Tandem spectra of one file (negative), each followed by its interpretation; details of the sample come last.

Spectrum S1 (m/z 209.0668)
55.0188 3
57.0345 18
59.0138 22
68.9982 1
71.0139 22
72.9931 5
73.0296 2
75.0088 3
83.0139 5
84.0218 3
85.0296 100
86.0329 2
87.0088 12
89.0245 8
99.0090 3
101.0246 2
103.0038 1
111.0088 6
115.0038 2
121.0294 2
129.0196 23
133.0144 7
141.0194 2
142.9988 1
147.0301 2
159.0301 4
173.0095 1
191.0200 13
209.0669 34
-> Ion C7H13O7-, likely [M-H]- of C7H14O7; structure open. CE 27.5.
Fragment ions: 57.0345 = C3H5O- | 59.0138 = C2H3O2- | 71.0139 = C3H3O2- | 72.9931 = C2HO3- | 83.0139 = C4H3O2- | 85.0296 = C4H5O2- | 87.0088 = C3H3O3- | 89.0245 = C3H5O3- | 111.0088 = C5H3O3- (loss of C2H10O4) | 129.0196 = C5H5O4- (loss of C2H8O3) | 133.0144 = C4H5O5- (loss of C3H8O2) | 209.0669 = C7H13O7- precursor
Structure candidates for C7H14O7 [M-H]-, most likely first: 2,4,5,6-tetrahydroxy-3-methoxyhexanoic acid, COC(C(O)C(=O)O)C(O)C(O)CO (in silico): 0.12 | COC(CO)C(O)C(O)C(O)C(=O)O (in silico): 0.03 | something else: 0.85

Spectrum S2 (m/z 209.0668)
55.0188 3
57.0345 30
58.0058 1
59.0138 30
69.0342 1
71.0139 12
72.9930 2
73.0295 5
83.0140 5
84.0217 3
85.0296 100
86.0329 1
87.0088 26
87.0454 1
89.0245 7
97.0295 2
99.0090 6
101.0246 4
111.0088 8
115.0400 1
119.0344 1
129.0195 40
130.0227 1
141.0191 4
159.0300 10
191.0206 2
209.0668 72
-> Ion C7H13O7-, likely [M-H]- of C7H14O7; structure open. CE 27.5.
Fragment ions: 57.0345 = C3H5O- | 59.0138 = C2H3O2- | 71.0139 = C3H3O2- | 73.0295 = C3H5O2- | 83.0140 = C4H3O2- | 85.0296 = C4H5O2- | 87.0088 = C3H3O3- | 89.0245 = C3H5O3- | 99.0090 = C4H3O3- | 101.0246 = C4H5O3- | 111.0088 = C5H3O3- (loss of C2H10O4) | 129.0195 = C5H5O4- (loss of C2H8O3) | 141.0191 = C6H5O4- (loss of CH8O3) | 159.0300 = C6H7O5- (loss of CH6O2) | 209.0668 = C7H13O7- precursor
Structure candidates for C7H14O7 [M-H]-, most likely first: 2,4,5,6-tetrahydroxy-3-methoxyhexanoic acid, COC(C(O)C(=O)O)C(O)C(O)CO (in silico): 0.12 | COC(CO)C(O)C(O)C(O)C(=O)O (in silico): 0.03 | something else: 0.85

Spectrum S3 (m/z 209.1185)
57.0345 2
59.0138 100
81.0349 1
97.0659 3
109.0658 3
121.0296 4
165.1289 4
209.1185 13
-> [M-H]- of Jasmonic acid (C12H18O3); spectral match. CCC=CCC1C(=O)CCC1CC(=O)O. (Lipids and lipid-like molecules / Fatty Acyls). CE 27.5.
Fragment ions: 57.0345 = C3H5O- | 59.0138 = C2H3O2- acetate or sugar cross-ring ion | 97.0659 = C6H9O- | 109.0658 = C7H9O- | 165.1289 = C11H17O- (loss of CO2) | 209.1185 = C12H17O3- precursor

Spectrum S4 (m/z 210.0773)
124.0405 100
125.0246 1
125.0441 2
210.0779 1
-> Ion C10H12NO4-, likely [M-H]- of C10H13NO4; structure open. CE 27.5.
Fragment ions: 124.0405 = C6H6NO2- (loss of C4H6O2) | 210.0779 = C10H12NO4- precursor

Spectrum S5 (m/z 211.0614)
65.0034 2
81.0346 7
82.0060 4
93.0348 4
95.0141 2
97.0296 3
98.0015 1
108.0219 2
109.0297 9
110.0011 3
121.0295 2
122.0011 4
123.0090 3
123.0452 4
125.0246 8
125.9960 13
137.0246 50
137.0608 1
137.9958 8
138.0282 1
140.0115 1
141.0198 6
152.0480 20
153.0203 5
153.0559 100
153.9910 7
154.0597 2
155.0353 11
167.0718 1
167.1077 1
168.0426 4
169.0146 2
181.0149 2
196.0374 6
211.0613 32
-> Neutral formula C10H12O5 ([M-H]-); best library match 3,4,5-Trimethoxybenzoic acid, SMILES COc1cc(C(=O)O)cc(OC)c1OC. Belongs to Benzene and substituted derivatives. CE 27.5.
Fragment ions: 81.0346 = C5H5O- | 97.0296 = C5H5O2- | 109.0297 = C6H5O2- | 123.0452 = C7H7O2- (loss of C3H4O3) | 125.0246 = C6H5O3- (loss of C4H6O2) | 137.0246 = C7H5O3- (loss of C3H6O2) | 141.0198 = C6H5O4- (loss of C4H6O) | 152.0480 = C8H8O3-• | 153.0203 = C7H5O4- (loss of C3H6O) | 153.0559 = C8H9O3- (loss of C2H2O2) | 155.0353 = C7H7O4- (loss of C3H4O) | 169.0146 = C7H5O5- gallate | 181.0149 = C8H5O5- (loss of C2H6) | 211.0613 = C10H11O5- precursor

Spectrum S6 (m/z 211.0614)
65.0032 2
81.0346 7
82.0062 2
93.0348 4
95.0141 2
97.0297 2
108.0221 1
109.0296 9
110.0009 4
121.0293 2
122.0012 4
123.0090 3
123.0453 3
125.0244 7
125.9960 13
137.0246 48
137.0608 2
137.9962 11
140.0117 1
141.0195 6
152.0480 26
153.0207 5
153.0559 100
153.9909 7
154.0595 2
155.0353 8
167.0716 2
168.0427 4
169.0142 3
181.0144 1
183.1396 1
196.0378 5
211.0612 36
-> [M-H]-, C10H12O5, COc1cc(C(=O)O)cc(OC)c1OC, 3,4,5-Trimethoxybenzoic acid [level 2]. Class: Benzene and substituted derivatives. CE 27.5.
Fragment ions: 81.0346 = C5H5O- | 97.0297 = C5H5O2- | 109.0296 = C6H5O2- | 123.0453 = C7H7O2- (loss of C3H4O3) | 125.0244 = C6H5O3- (loss of C4H6O2) | 137.0246 = C7H5O3- (loss of C3H6O2) | 141.0195 = C6H5O4- (loss of C4H6O) | 152.0480 = C8H8O3-• | 153.0559 = C8H9O3- (loss of C2H2O2) | 155.0353 = C7H7O4- (loss of C3H4O) | 169.0142 = C7H5O5- gallate | 181.0144 = C8H5O5- (loss of C2H6) | 211.0612 = C10H11O5- precursor

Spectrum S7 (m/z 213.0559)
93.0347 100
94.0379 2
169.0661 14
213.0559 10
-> Ion C13H9O3-, likely [M-H]- of C13H10O3; structure open. CE 27.5.
Fragment ions: 93.0347 = C6H5O- | 169.0661 = C12H9O- (loss of CO2) | 213.0559 = C13H9O3- precursor
Structure candidates for C13H10O3 [M-H]-, most likely first: Phenyl salicylate, O=C(Oc1ccccc1)c1ccccc1O: 0.30 | 3-Phenoxybenzoic acid, O=C(O)c1cccc(Oc2ccccc2)c1: 0.10 | Diphenyl carbonate, O=C(Oc1ccccc1)Oc1ccccc1: 0.06 | 4-phenoxybenzoic acid, O=C(O)c1ccc(Oc2ccccc2)cc1: 0.04 | something else: 0.50

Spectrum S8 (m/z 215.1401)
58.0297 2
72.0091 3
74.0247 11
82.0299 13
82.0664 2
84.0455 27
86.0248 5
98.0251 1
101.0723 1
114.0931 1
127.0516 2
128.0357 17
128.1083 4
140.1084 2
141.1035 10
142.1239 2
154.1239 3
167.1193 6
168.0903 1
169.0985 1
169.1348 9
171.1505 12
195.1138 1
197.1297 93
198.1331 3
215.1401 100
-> The ion is C10H19N2O3-. Class: Carboxylic acids and derivatives. CE 27.5.
Fragment ions: 74.0247 = C2H4NO2- | 82.0299 = C4H4NO- | 84.0455 = C4H6NO- | 86.0248 = C3H4NO2- | 128.0357 = C5H6NO3- (loss of C5H13N) | 141.1035 = C7H13N2O- (loss of C3H6O2) | 167.1193 = C9H15N2O- (loss of CH4O2) | 169.1348 = C9H17N2O- (loss of CH2O2) | 171.1505 = C9H19N2O- (loss of CO2) | 197.1297 = C10H17N2O2- (loss of H2O) | 215.1401 = C10H19N2O3- precursor

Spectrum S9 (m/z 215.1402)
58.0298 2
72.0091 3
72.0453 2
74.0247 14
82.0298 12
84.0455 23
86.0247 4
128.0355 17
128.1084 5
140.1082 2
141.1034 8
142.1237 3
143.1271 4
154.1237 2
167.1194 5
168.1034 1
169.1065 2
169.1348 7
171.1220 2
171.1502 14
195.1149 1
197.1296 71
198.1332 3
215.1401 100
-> The ion is C10H19N2O3-. Class: Carboxylic acids and derivatives. CE 27.5.
Fragment ions: 72.0091 = C2H2NO2- | 74.0247 = C2H4NO2- | 82.0298 = C4H4NO- | 84.0455 = C4H6NO- | 86.0247 = C3H4NO2- | 128.0355 = C5H6NO3- (loss of C5H13N) | 128.1084 = C7H14NO- (loss of C3H5NO2) | 141.1034 = C7H13N2O- (loss of C3H6O2) | 142.1237 = C8H16NO- (loss of C2H3NO2) | 167.1194 = C9H15N2O- (loss of CH4O2) | 169.1348 = C9H17N2O- (loss of CH2O2) | 171.1502 = C9H19N2O- (loss of CO2) | 197.1296 = C10H17N2O2- (loss of H2O) | 215.1401 = C10H19N2O3- precursor

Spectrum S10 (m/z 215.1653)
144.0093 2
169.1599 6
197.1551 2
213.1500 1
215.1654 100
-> The ion is C12H23O3-. CE 27.5.
Fragment ions: 169.1599 = C11H21O- (loss of CH2O2) | 197.1551 = C12H21O2- (loss of H2O) | 215.1654 = C12H23O3- precursor

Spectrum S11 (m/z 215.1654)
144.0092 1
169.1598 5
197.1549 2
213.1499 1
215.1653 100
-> The ion is C12H23O3-. CE 27.5.
Fragment ions: 169.1598 = C11H21O- (loss of CH2O2) | 197.1549 = C12H21O2- (loss of H2O) | 215.1653 = C12H23O3- precursor

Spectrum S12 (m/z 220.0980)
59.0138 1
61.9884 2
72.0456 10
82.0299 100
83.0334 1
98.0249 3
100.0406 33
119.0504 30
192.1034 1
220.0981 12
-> The ion is C12H14NO3-. Class: Phenols. CE 27.5.
Fragment ions: 72.0456 = C3H6NO- | 82.0299 = C4H4NO- | 100.0406 = C4H6NO2- | 119.0504 = C8H7O- | 220.0981 = C12H14NO3- precursor

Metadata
Organism listed for the study: Leonurus japonicus
Mass spectrometer: Q Exactive
Title: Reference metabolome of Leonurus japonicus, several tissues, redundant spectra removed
